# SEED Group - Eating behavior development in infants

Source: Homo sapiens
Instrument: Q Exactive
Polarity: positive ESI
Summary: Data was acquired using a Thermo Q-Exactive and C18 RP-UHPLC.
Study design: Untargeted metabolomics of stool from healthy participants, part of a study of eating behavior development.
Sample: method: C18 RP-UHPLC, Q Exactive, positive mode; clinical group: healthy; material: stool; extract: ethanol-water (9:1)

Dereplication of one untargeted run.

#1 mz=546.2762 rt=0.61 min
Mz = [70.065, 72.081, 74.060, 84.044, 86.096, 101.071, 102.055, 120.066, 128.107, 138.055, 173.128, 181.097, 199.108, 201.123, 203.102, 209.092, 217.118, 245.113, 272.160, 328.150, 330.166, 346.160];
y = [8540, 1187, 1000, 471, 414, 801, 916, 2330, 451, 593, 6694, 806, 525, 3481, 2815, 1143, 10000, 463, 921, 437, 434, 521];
Likely formula C23H39N5O10 ([M+H]+, ion C23H40N5O10+). Likely class: Polypeptides.
Peaks:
- 70.065 C4H8N+
- 72.081 C4H10N+
- 74.060 C3H8NO+
- 84.044 C4H6NO+
- 86.096 C5H12N+
- 101.071 C4H9N2O+
- 102.055 C4H8NO2+
- 120.066 C4H10NO3+
- 128.107 C7H14NO+
- 138.055 C7H8NO2+
- 173.128 C8H17N2O2+
- 181.097 C9H13N2O2+
- 199.108 C9H15N2O3+
- 201.123 C9H17N2O3+
- 203.102 C8H15N2O4+
- 209.092 C10H13N2O3+
- 217.118 C9H17N2O4+
- 245.113 C10H17N2O5+
- 272.160 C12H22N3O4+
- 328.150 C14H22N3O6+
- 330.166 C14H24N3O6+
- 346.160 C14H24N3O7+
Structure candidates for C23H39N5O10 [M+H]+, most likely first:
- 15% CC(C)C(NC(=O)C(N)C(C)O)C(=O)NC(CCC(=O)O)C(=O)N1CCCC1C(=O)NC(C(=O)O)C(C)O (in silico)
- 85% none of these

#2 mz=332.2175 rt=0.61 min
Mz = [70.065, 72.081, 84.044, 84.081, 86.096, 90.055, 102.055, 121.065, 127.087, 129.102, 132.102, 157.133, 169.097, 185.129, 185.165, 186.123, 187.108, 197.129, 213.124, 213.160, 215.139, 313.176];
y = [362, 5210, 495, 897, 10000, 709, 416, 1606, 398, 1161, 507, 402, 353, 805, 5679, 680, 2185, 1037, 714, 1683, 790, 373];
Likely formula C15H29N3O5 ([M+H]+, ion C15H30N3O5+).
Peaks:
- 72.081 C4H10N+
- 84.044 C4H6NO+
- 84.081 C5H10N+
- 86.096 C5H12N+
- 90.055 C3H8NO2+
- 102.055 C4H8NO2+
- 121.065 C8H9O+
- 129.102 C6H13N2O+
- 132.102 C6H14NO2+
- 157.133 C8H17N2O+
- 185.129 C9H17N2O2+
- 185.165 C10H21N2O+
- 186.123 C8H16N3O2+
- 187.108 C8H15N2O3+
- 197.129 C10H17N2O2+
- 213.124 C10H17N2O3+
- 213.160 C11H21N2O2+
- 215.139 C10H19N2O3+
Structure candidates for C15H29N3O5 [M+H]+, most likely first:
- 9% Leu-Val-Thr, CC(C)CC(N)C(=O)NC(C(=O)NC(C(=O)O)C(C)O)C(C)C
- 3% Ile-Val-Thr, CCC(C)C(N)C(=O)NC(C(=O)NC(C(=O)O)C(C)O)C(C)C
- 88% none of these

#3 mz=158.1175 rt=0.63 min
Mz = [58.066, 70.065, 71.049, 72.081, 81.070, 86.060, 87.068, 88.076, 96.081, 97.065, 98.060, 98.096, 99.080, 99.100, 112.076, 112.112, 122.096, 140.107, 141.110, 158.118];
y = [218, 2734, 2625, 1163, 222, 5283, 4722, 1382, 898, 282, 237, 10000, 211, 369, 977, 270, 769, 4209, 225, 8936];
Ion formula C8H16NO2+; adduct and structure open.
Peaks:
- 70.065 C4H8N+
- 71.049 C4H7O+
- 72.081 C4H10N+
- 86.060 C4H8NO+
- 88.076 C4H10NO+
- 96.081 C6H10N+
- 98.096 C6H12N+
- 112.076 C6H10NO+
- 122.096 C8H12N+
- 140.107 C8H14NO+
- 158.118 C8H16NO2+ precursor

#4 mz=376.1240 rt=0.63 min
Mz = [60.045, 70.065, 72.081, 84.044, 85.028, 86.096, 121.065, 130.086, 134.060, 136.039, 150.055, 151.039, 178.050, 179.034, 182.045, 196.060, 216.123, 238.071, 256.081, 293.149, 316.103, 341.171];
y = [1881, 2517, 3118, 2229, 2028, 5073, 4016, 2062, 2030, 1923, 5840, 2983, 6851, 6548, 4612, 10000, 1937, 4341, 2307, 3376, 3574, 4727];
Ion formula C15H22NO10+; adduct and structure open.
Peaks:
- 60.045 C2H6NO+
- 70.065 C4H8N+
- 72.081 C4H10N+
- 84.044 C4H6NO+
- 85.028 C4H5O2+
- 86.096 C5H12N+
- 121.065 C8H9O+
- 130.086 C6H12NO2+
- 134.060 C8H8NO+
- 136.039 C7H6NO2+
- 150.055 C8H8NO2+
- 151.039 C8H7O3+
- 178.050 C9H8NO3+
- 179.034 C9H7O4+
- 182.045 C8H8NO4+
- 196.060 C9H10NO4+
- 216.123 C10H18NO4+
- 238.071 C11H12NO5+
- 256.081 C11H14NO6+
- 316.103 C13H18NO8+

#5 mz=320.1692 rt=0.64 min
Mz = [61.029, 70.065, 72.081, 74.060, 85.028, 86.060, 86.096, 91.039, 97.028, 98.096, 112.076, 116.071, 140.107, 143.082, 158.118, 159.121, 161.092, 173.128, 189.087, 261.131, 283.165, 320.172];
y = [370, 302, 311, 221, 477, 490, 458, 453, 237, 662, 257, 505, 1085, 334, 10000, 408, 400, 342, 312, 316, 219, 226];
Likely formula C14H25NO7 ([M+H]+, ion C14H26NO7+).
Peaks:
- 85.028 C4H5O2+
- 86.060 C4H8NO+
- 86.096 C5H12N+
- 91.039 C3H7O3+
- 98.096 C6H12N+
- 116.071 C5H10NO2+
- 140.107 C8H14NO+
- 158.118 C8H16NO2+
- 320.172 C14H26NO7+ precursor
Structure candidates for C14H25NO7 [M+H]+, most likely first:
- 20% CC(CC1CCCC(=O)N1)OC1OC(CO)C(O)C(O)C1O (in silico)
- 80% none of these
